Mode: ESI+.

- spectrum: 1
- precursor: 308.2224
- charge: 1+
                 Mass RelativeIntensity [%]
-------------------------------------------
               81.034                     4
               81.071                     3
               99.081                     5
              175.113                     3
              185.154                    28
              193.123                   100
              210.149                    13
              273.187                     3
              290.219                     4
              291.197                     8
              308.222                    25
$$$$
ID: The ion is C18H30NO3+. Retention 319 s.
Annotated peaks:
- 99.081 C6H11O+
- 185.154 C11H21O2+
- 193.123 C12H17O2+
- 210.149 C12H20NO2+ (C6H10O lost)
- 291.197 C18H27O3+ (NH3 lost)
- 308.222 precursor

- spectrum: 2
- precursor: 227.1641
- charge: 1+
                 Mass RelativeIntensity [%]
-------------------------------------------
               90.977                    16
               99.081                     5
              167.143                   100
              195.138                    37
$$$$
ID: C13H23O3+; most likely C13H22O3 as [M+H]+. No structure assigned. Class: Fatty Acyls. Retention 345 s.
Candidates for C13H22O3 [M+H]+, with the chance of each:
- Methyl dihydrojasmonate, CCCCCC1C(=O)CCC1CC(=O)OC (0.30)
- methyl 2-hexyl-3-oxocyclopentane-1-carboxylate, CCCCCCC1C(=O)CCC1C(=O)OC (0.07)
- not listed (0.63)
Annotated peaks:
- 99.081 C6H11O+
- 167.143 C11H19O+ (C2H4O2 lost)
- 195.138 C12H19O2+ (CH4O lost)

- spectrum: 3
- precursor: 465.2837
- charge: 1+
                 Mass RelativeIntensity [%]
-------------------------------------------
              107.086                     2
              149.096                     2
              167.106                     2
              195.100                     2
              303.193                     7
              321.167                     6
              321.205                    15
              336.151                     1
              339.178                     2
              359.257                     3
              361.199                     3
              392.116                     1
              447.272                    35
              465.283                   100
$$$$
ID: C24H42NaO7+; most likely C24H42O7 as [M+Na]+. No structure assigned. Retention 315 s.
Annotated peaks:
- 107.086 C8H11+
- 149.096 C10H13O+
- 195.100 C9H16NaO3+
- 303.193 C17H28NaO3+
- 321.167 C16H26NaO5+
- 321.205 C17H30NaO4+
- 339.178 C16H28NaO6+
- 359.257 C21H36NaO3+
- 361.199 C19H30NaO5+
- 447.272 C24H40NaO6+ (H2O lost)
- 465.283 precursor

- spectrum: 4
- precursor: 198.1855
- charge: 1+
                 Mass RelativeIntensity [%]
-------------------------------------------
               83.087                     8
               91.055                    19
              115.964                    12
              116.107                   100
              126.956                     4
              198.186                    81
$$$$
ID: C12H24NO+; most likely C12H23NO as [M+H]+. No structure assigned. Retention 302 s.
Candidates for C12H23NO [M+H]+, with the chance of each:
- N-cyclohexylhexanamide, CCCCCC(=O)NC1CCCCC1 (0.25)
- not listed (0.75)
Annotated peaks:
- 83.087 C6H11+
- 91.055 C7H7+
- 116.107 C6H14NO+ (C6H10 lost)
- 198.186 precursor

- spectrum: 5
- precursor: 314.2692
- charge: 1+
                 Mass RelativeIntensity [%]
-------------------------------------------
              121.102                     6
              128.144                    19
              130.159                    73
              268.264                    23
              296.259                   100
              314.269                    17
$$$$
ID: C18H36NO3+; most likely C18H35NO3 as [M+H]+. No structure assigned. Class: Fatty Acyls. Retention 343 s.
Candidates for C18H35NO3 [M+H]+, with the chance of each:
- CCCCN(CCCC)C(=O)CCCCCCCCC(=O)O (in silico) (0.16)
- 10-(octylamino)-10-oxodecanoic acid, CCCCCCCCNC(=O)CCCCCCCCC(=O)O (0.11)
- not listed (0.73)
Annotated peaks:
- 121.102 C9H13+
- 128.144 C8H18N+
- 130.159 C8H20N+
- 268.264 C17H34NO+ (CH2O2 lost)
- 296.259 C18H34NO2+ (H2O lost)
- 314.269 precursor

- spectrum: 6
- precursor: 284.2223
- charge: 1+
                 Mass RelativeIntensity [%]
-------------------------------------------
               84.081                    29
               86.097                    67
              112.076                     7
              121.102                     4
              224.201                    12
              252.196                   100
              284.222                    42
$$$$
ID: The ion is C16H30NO3+. Retention 321 s.
Annotated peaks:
- 84.081 C5H10N+
- 86.097 C5H12N+
- 112.076 C6H10NO+
- 224.201 C14H26NO+ (C2H4O2 lost)
- 252.196 C15H26NO2+ (CH4O lost)
- 284.222 precursor

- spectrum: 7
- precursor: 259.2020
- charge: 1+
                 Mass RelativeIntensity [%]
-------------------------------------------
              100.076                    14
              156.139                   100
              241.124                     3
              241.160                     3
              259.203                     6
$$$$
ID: C13H27N2O3+; most likely C13H26N2O3 as [M+H]+. No structure assigned. Class: Carboxylic acids and derivatives. Retention 304 s.
Annotated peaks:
- 100.076 C5H10NO+
- 156.139 C9H18NO+
- 259.203 precursor

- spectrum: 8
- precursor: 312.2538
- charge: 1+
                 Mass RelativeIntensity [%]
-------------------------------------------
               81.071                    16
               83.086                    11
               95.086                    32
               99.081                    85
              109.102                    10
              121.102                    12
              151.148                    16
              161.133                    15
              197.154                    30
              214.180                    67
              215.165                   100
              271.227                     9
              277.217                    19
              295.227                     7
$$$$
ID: The ion is C18H34NO3+. Retention 311 s.
Annotated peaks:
- 81.071 C6H9+
- 83.086 C6H11+
- 95.086 C7H11+
- 99.081 C6H11O+
- 109.102 C8H13+
- 121.102 C9H13+
- 151.148 C11H19+
- 161.133 C12H17+
- 197.154 C12H21O2+
- 214.180 C12H24NO2+ (C6H10O lost)
- 215.165 C12H23O3+ (C6H11N lost)
- 271.227 C16H31O3+ (C2H3N lost)
- 277.217 C18H29O2+ (H2O + NH3 lost)
- 295.227 C18H31O3+ (NH3 lost)

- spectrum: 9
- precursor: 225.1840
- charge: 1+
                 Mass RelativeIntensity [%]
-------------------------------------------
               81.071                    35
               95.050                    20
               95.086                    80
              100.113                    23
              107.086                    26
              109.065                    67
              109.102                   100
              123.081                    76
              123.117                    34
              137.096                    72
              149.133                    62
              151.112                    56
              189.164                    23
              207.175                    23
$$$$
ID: The ion is C14H25O2+. Retention 315 s.
Annotated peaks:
- 81.071 C6H9+
- 95.050 C6H7O+
- 95.086 C7H11+
- 107.086 C8H11+
- 109.065 C7H9O+
- 109.102 C8H13+
- 123.081 C8H11O+
- 123.117 C9H15+
- 137.096 C9H13O+ (C5H12O lost)
- 149.133 C11H17+ (C3H8O2 lost)
- 151.112 C10H15O+ (C4H10O lost)
- 189.164 C14H21+ (2 H2O lost)
- 207.175 C14H23O+ (H2O lost)

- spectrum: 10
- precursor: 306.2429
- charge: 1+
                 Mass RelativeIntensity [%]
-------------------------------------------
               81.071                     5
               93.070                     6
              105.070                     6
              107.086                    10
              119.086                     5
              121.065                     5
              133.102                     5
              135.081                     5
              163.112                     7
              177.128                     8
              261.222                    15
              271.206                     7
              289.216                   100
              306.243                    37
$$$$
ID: The ion is C19H32NO2+. Retention 309 s.
Annotated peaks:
- 81.071 C6H9+
- 93.070 C7H9+
- 105.070 C8H9+
- 107.086 C8H11+
- 119.086 C9H11+
- 121.065 C8H9O+
- 133.102 C10H13+
- 135.081 C9H11O+
- 163.112 C11H15O+
- 177.128 C12H17O+
- 261.222 C18H29O+ (CH3NO lost)
- 271.206 C19H27O+ (H2O + NH3 lost)
- 289.216 C19H29O2+ (NH3 lost)
- 306.243 precursor

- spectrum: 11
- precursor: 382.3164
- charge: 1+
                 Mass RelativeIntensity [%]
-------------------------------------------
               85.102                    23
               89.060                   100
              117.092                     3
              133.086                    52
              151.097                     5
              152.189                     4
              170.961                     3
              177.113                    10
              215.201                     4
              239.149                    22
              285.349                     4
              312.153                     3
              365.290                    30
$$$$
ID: C19H44NO6+; most likely C19H40O6 as [M+NH4]+. No structure assigned. Class: Organooxygen compounds. Retention 339 s.
Candidates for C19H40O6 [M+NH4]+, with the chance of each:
- 3,6,9,12,15-Pentaoxatetracosan-1-ol, CCCCCCCCCOCCOCCOCCOCCOCCO (0.30)
- CC(C)CCCCCCOCCOCCOCCOCCOCCO (0.05)
- CCCCCC(C)CCOCCOCCOCCOCCOCCO (0.03)
- not listed (0.62)
Annotated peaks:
- 85.102 C6H13+
- 89.060 C4H9O2+
- 133.086 C6H13O3+
- 151.097 C6H15O4+
- 177.113 C8H17O4+
- 239.149 C10H23O6+
- 365.290 C19H41O6+ (NH3 lost)

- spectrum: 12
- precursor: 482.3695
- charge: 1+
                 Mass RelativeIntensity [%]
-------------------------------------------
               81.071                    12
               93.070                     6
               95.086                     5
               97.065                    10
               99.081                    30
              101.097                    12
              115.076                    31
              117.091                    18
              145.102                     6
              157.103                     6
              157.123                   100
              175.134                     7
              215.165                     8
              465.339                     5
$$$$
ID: C24H52NO8+; most likely C24H48O8 as [M+NH4]+. No structure assigned. Retention 322 s.
Candidates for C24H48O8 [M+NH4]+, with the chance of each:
- C=CCOCC(C)OCC(C)OCC(C)OCC(C)OCC(C)OCC(C)OCC(C)O (in silico) (0.16)
- 1,5,9,13,17,21,25,29-octaoxacyclodotriacontane, C1COCCCOCCCOCCCOCCCOCCCOCCCOCCCOC1 (0.05)
- CCC(C)(C)C(=O)OCCCOCCCOCCCOCCCOCCCOCCCO (0.05)
- not listed (0.74)
Annotated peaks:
- 81.071 C6H9+
- 93.070 C7H9+
- 95.086 C7H11+
- 97.065 C6H9O+
- 99.081 C6H11O+
- 101.097 C6H13O+
- 115.076 C6H11O2+
- 117.091 C6H13O2+
- 145.102 C11H13+
- 157.103 C12H13+
- 157.123 C9H17O2+
- 175.134 C9H19O3+
- 215.165 C12H23O3+

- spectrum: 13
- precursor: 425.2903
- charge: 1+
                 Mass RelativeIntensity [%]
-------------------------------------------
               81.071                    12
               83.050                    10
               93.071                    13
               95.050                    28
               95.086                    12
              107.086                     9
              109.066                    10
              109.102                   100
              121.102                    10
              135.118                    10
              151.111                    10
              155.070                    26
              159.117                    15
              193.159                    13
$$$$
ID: C24H41O6+; most likely C24H40O6 as [M+H]+. No structure assigned. Retention 314 s.
Annotated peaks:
- 81.071 C6H9+
- 83.050 C5H7O+
- 93.071 C7H9+
- 95.050 C6H7O+
- 95.086 C7H11+
- 107.086 C8H11+
- 109.066 C7H9O+
- 109.102 C8H13+
- 121.102 C9H13+
- 135.118 C10H15+
- 151.111 C10H15O+
- 155.070 C8H11O3+
- 159.117 C12H15+
- 193.159 C13H21O+

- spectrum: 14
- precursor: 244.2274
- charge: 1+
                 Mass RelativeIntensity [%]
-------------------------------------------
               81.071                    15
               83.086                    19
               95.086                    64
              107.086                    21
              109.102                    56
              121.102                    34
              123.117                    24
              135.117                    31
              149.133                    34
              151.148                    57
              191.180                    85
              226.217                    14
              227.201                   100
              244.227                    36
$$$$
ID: The ion is C14H30NO2+. Retention 326 s.
Annotated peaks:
- 81.071 C6H9+
- 83.086 C6H11+
- 95.086 C7H11+
- 107.086 C8H11+
- 109.102 C8H13+
- 121.102 C9H13+
- 123.117 C9H15+
- 149.133 C11H17+ (C3H13NO2 lost)
- 151.148 C11H19+ (C3H11NO2 lost)
- 191.180 C14H23+ (2 H2O + NH3 lost)
- 226.217 C14H28NO+ (H2O lost)
- 227.201 C14H27O2+ (NH3 lost)
- 244.227 precursor

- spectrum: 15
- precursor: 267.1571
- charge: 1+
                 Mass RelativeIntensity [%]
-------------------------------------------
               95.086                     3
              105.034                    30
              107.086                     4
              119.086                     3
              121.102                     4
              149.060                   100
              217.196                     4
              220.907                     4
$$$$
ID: Not annotated. Retention 345 s.

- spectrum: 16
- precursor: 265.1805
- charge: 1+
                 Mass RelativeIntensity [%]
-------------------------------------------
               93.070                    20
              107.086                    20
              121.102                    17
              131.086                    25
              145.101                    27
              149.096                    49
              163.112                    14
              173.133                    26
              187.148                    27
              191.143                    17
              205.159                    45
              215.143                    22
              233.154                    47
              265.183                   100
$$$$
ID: No confident match or formula. Retention 329 s.

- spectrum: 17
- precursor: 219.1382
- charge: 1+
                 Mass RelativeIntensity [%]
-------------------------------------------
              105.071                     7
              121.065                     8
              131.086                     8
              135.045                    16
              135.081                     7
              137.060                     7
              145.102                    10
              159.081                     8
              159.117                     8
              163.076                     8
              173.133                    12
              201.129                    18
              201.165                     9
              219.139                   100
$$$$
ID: The ion is C14H19O2+. Retention 301 s.
Candidates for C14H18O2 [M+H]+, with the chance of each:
- C=C1CCCC2(C)C1Cc1occc1C2O (0.05)
- C=C1CCCC2CC3OC(=O)C(=C)C3CC12 (0.04)
- C=C(C)C1CCC2(C=O)C=CC(=O)CC2C1 (0.04)
- C=C1CCCC2(C)C1Cc1ccoc1C2O (0.04)
- C=C1CC2(CC(C(=C)C)CC=C2C)OC1=O (0.03)
- not listed (0.80)
Annotated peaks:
- 105.071 C8H9+
- 121.065 C8H9O+ (C6H10O lost)
- 131.086 C10H11+ (C4H8O2 lost)
- 135.045 C8H7O2+ (C6H12 lost)
- 135.081 C9H11O+ (C5H8O lost)
- 137.060 C8H9O2+ (C6H10 lost)
- 145.102 C11H13+ (C3H6O2 lost)
- 159.081 C11H11O+ (C3H8O lost)
- 159.117 C12H15+ (C2H4O2 lost)
- 163.076 C10H11O2+ (C4H8 lost)
- 173.133 C13H17+ (CH2O2 lost)
- 201.129 C14H17O+ (H2O lost)
- 219.139 precursor

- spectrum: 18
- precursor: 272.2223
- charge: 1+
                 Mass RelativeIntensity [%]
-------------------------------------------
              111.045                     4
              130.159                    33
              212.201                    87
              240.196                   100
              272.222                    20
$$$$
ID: The ion is C15H30NO3+. Class: Fatty Acyls. Retention 327 s.
Annotated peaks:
- 111.045 C6H7O2+
- 130.159 C8H20N+
- 212.201 C13H26NO+ (C2H4O2 lost)
- 240.196 C14H26NO2+ (CH4O lost)
- 272.222 precursor

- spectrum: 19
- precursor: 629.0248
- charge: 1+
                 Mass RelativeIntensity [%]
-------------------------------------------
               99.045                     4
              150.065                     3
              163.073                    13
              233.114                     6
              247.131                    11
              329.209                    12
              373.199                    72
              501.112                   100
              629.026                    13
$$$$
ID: No annotation. Retention 311 s.

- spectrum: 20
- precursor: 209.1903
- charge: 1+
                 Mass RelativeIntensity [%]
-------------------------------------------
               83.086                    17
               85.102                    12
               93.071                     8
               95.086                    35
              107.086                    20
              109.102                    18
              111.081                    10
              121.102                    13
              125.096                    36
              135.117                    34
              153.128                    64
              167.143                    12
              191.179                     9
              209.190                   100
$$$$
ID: The ion is C14H25O+. Retention 312 s.
Candidates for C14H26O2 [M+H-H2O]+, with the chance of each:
- 2,4,7,9-Tetramethyl-5-decyne-4,7-diol, CC(C)CC(C)(O)C#CC(C)(O)CC(C)C (0.30)
- not listed (0.70)
Annotated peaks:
- 83.086 C6H11+
- 85.102 C6H13+
- 93.071 C7H9+
- 95.086 C7H11+
- 107.086 C8H11+
- 109.102 C8H13+
- 111.081 C7H11O+ (C7H14 lost)
- 121.102 C9H13+ (C5H12O lost)
- 125.096 C8H13O+ (C6H12 lost)
- 135.117 C10H15+ (C4H10O lost)
- 153.128 C10H17O+ (C4H8 lost)
- 167.143 C11H19O+ (C3H6 lost)
- 191.179 C14H23+ (H2O lost)
- 209.190 precursor

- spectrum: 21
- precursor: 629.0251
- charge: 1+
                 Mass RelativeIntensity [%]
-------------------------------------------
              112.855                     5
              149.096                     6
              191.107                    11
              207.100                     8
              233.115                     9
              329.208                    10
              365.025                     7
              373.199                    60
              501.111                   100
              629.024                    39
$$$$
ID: No confident match or formula. Retention 330 s.

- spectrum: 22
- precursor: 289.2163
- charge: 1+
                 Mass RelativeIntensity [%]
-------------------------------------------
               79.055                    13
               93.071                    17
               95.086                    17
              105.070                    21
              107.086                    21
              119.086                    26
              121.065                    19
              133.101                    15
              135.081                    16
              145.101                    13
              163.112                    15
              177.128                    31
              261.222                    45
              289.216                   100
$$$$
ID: The ion is C19H29O2+. Retention 316 s.
Annotated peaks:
- 79.055 C6H7+
- 93.071 C7H9+
- 95.086 C7H11+
- 105.070 C8H9+
- 107.086 C8H11+
- 119.086 C9H11+
- 121.065 C8H9O+
- 133.101 C10H13+
- 135.081 C9H11O+
- 145.101 C11H13+
- 163.112 C11H15O+
- 177.128 C12H17O+
- 261.222 C18H29O+ (CO lost)
- 289.216 precursor

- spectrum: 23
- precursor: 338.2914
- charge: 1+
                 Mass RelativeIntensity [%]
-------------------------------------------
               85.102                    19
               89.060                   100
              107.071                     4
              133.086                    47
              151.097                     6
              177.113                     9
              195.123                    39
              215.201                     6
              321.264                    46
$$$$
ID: C17H40NO5+; most likely C17H36O5 as [M+NH4]+. No structure assigned. Class: Organooxygen compounds. Retention 340 s.
Candidates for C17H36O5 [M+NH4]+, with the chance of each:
- 2-[2-[2-(2-nonoxyethoxy)ethoxy]ethoxy]ethanol, CCCCCCCCCOCCOCCOCCOCCO (0.34)
- 2-[2-[2-[2-(7-methyloctoxy)ethoxy]ethoxy]ethoxy]ethanol, CC(C)CCCCCCOCCOCCOCCOCCO (0.06)
- not listed (0.60)
Annotated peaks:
- 85.102 C6H13+
- 151.097 C6H15O4+
- 195.123 C8H19O5+
- 321.264 C17H37O5+ (NH3 lost)

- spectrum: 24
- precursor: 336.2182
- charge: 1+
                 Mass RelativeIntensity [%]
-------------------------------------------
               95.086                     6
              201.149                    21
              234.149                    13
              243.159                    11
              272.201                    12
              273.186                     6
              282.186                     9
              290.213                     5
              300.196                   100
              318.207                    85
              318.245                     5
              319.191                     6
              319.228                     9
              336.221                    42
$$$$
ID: The ion is C19H30NO4+. Retention 318 s.
Annotated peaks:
- 95.086 C7H11+
- 201.149 C11H21O3+
- 234.149 C14H20NO2+
- 272.201 C18H26NO+ (CH2O2 + H2O lost)
- 273.186 C18H25O2+ (CH5NO2 lost)
- 282.186 C19H24NO+ (3 H2O lost)
- 290.213 C18H28NO2+ (CH2O2 lost)
- 300.196 C19H26NO2+ (2 H2O lost)
- 318.207 C19H28NO3+ (H2O lost)
- 319.191 C19H27O4+ (NH3 lost)
- 336.221 precursor

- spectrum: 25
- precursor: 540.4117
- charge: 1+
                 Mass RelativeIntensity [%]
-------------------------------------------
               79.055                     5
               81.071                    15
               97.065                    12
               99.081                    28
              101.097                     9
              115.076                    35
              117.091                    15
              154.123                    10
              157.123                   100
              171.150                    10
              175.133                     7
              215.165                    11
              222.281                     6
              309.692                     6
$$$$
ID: C27H58NO9+; most likely C27H54O9 as [M+NH4]+. No structure assigned. Class: Organooxygen compounds. Retention 342 s.
Candidates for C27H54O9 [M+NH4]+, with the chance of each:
- C=CCOCC(C)OCC(C)OCC(C)OCC(C)OCC(C)OCC(C)OCC(C)OCC(C)O (in silico) (0.20)
- not listed (0.80)
Annotated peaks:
- 79.055 C6H7+
- 81.071 C6H9+
- 97.065 C6H9O+
- 99.081 C6H11O+
- 101.097 C6H13O+
- 115.076 C6H11O2+
- 117.091 C6H13O2+
- 154.123 C9H16NO+
- 157.123 C9H17O2+
- 175.133 C9H19O3+
- 215.165 C12H23O3+

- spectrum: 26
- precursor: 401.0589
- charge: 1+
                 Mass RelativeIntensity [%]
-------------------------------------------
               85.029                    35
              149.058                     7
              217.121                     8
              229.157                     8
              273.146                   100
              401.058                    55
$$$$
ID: No confident match or formula. Retention 320 s.

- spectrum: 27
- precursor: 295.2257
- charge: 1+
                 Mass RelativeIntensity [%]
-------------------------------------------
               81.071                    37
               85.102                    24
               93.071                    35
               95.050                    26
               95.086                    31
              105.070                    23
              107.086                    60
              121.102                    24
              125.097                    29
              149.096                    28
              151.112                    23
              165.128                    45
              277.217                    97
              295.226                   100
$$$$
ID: [M+H]+ of C18H30O3. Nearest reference: FA 18:3;O; the fit is partial. Belongs to fatty acid. Retention 325 s.
Annotated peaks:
- 81.071 C6H9+
- 85.102 C6H13+
- 93.071 C7H9+
- 95.050 C6H7O+
- 95.086 C7H11+
- 105.070 C8H9+
- 107.086 C8H11+
- 121.102 C9H13+
- 125.097 C8H13O+
- 151.112 C10H15O+
- 165.128 C11H17O+
- 277.217 C18H29O2+ (H2O lost)
- 295.226 precursor

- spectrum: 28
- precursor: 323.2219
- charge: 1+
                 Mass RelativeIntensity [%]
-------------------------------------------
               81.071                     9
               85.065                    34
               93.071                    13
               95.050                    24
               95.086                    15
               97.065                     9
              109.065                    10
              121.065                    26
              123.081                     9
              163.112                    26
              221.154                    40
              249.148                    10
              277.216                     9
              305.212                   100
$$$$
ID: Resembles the [M+H-2H2O]+ spectrum of FA 18:2;O3 (m/z 293.2111); the precursor differs by +CH2O. That gives C19H31O4+. The link is tentative. Retention 324 s.
Annotated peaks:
- 81.071 C6H9+
- 85.065 C5H9O+
- 93.071 C7H9+
- 95.050 C6H7O+
- 95.086 C7H11+
- 97.065 C6H9O+
- 109.065 C7H9O+
- 121.065 C8H9O+
- 123.081 C8H11O+
- 163.112 C11H15O+
- 305.212 C19H29O3+ (H2O lost)

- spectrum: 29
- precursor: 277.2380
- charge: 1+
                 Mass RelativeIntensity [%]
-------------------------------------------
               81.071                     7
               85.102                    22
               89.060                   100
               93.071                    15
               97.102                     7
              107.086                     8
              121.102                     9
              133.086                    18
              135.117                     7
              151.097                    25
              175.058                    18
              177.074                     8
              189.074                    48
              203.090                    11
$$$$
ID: C15H33O4+; most likely C15H32O4 as [M+H]+. No structure assigned. Retention 339 s.
Candidates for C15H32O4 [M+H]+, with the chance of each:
- 2-[2-(2-nonoxyethoxy)ethoxy]ethanol, CCCCCCCCCOCCOCCOCCO (0.17)
- not listed (0.83)
Annotated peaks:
- 81.071 C6H9+
- 85.102 C6H13+
- 93.071 C7H9+
- 97.102 C7H13+
- 107.086 C8H11+
- 121.102 C9H13+
- 135.117 C10H15+
- 151.097 C6H15O4+

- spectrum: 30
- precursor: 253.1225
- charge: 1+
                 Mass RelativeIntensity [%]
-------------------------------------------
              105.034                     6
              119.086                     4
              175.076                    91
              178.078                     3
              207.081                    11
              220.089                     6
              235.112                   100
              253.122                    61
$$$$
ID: C17H17O2+; most likely C17H16O2 as [M+H]+. No structure assigned. Retention 329 s.
Annotated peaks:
- 105.034 C7H5O+
- 175.076 C11H11O2+ (C6H6 lost)
- 207.081 C15H11O+ (C2H6O lost)
- 235.112 C17H15O+ (H2O lost)
- 253.122 precursor

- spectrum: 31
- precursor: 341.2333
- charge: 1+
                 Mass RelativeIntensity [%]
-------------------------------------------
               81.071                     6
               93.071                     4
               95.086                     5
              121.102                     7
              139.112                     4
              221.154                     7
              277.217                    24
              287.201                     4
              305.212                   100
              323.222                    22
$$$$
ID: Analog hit: FA 18:2;O3 | [M+H-H2O]+ | delta +30.0106 | +CH2O. Ion formula C19H33O5+. The formula is firmer than the structure. Retention 312 s.
Annotated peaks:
- 81.071 C6H9+
- 93.071 C7H9+
- 95.086 C7H11+
- 121.102 C9H13+
- 139.112 C9H15O+
- 287.201 C19H27O2+ (3 H2O lost)
- 305.212 C19H29O3+ (2 H2O lost)
- 323.222 C19H31O4+ (H2O lost)

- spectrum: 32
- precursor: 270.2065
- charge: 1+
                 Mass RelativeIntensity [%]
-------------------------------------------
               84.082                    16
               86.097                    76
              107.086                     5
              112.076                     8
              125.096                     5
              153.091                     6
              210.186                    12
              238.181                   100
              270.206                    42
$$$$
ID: C15H28NO3+; most likely C15H27NO3 as [M+H]+. No structure assigned. Class: Fatty Acyls. Retention 301 s.
Candidates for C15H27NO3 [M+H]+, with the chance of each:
- 10-oxo-10-piperidin-1-yldecanoic acid, O=C(O)CCCCCCCCC(=O)N1CCCCC1 (in silico) (0.10)
- not listed (0.90)
Annotated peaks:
- 84.082 C5H10N+
- 86.097 C5H12N+
- 107.086 C8H11+
- 112.076 C6H10NO+
- 125.096 C8H13O+
- 153.091 C9H13O2+
- 210.186 C13H24NO+ (C2H4O2 lost)
- 238.181 C14H24NO2+ (CH4O lost)
- 270.206 precursor

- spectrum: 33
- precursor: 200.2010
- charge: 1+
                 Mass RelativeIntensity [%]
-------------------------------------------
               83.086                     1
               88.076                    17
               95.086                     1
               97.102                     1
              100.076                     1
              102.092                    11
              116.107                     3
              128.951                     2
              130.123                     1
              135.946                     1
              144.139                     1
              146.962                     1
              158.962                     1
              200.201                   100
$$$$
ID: C12H26NO+; most likely C12H25NO as [M+H]+. No structure assigned. Retention 344 s.
Candidates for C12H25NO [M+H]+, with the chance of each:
- Dodecanamide, CCCCCCCCCCCC(N)=O (0.44)
- N,N-Dimethyldecanamide, CCCCCCCCCC(=O)N(C)C (0.05)
- not listed (0.51)
Annotated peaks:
- 83.086 C6H11+
- 88.076 C4H10NO+
- 95.086 C7H11+
- 100.076 C5H10NO+
- 102.092 C5H12NO+ (C7H14 lost)
- 116.107 C6H14NO+ (C6H12 lost)
- 130.123 C7H16NO+ (C5H10 lost)
- 200.201 precursor

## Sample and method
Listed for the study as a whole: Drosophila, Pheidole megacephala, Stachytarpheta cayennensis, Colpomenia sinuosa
MS platform: Q Exactive
Preparation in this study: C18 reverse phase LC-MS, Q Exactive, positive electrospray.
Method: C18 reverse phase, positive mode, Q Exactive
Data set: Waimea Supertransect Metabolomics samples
